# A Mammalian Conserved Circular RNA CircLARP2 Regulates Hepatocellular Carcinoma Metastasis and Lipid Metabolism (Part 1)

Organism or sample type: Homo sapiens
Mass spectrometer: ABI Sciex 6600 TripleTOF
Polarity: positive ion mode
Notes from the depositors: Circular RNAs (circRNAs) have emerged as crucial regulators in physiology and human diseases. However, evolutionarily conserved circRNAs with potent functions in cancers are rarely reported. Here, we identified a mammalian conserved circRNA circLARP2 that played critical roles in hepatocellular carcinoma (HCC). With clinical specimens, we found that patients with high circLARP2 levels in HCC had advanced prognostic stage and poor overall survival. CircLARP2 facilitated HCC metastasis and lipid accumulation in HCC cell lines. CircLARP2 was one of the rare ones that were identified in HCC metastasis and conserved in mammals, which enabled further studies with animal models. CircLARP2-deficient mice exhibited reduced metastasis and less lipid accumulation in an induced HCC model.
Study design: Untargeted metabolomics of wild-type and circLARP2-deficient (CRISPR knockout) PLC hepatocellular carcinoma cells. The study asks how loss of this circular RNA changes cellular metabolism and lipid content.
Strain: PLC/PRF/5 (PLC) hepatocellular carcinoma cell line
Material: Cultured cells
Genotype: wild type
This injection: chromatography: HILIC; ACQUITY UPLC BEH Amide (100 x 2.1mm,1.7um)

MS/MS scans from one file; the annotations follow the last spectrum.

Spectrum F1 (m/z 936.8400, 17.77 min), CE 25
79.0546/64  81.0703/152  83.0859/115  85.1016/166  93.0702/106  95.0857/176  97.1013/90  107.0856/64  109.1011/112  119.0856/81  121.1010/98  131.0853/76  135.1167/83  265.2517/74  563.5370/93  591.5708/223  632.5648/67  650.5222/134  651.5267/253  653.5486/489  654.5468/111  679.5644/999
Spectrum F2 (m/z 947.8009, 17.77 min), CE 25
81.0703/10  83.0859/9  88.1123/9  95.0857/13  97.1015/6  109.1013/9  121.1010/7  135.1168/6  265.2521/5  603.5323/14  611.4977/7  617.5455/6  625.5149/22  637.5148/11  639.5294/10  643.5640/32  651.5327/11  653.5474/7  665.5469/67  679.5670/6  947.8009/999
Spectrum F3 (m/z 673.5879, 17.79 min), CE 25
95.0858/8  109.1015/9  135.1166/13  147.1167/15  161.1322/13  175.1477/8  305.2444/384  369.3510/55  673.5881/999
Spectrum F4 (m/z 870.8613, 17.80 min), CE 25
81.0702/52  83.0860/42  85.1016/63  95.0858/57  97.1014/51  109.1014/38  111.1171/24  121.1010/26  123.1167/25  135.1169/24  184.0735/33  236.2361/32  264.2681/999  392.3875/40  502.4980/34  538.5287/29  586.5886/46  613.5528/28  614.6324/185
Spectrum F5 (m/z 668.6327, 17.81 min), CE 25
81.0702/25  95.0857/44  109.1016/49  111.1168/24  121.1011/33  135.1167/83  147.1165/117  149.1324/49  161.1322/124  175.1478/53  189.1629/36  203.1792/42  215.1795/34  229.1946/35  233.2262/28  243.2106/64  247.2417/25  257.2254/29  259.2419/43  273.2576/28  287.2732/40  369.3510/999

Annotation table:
F1 (936.8400): Best ion formula, uncertain: C61H110NO5+.
F2 (947.8009): Fragments: 665.5469 C42H74NaO4+, 651.5327 C41H72NaO4+, 643.5640 C40H76NaO4+, 603.5323 C37H72NaO4+, 95.0857 C7H11+, 81.0703 C6H9+. C60H108NaO6+; most likely C60H108O6 as [M+Na]+. No structure assigned. Estimated probability 0.96.
F3 (673.5879): C45H78NaO2+; most likely C45H78O2 as [M+Na]+. No structure assigned. Class: Steroids and steroid derivatives. Estimated probability 0.94.
F4 (870.8613): C58H112NO3+; most likely C58H111NO3 as [M+H]+. No structure assigned.
F5 (668.6327): Lipid: CE 18:1 (C45H78O2, [M+NH4]+). Double-bond position and branching are not determined.
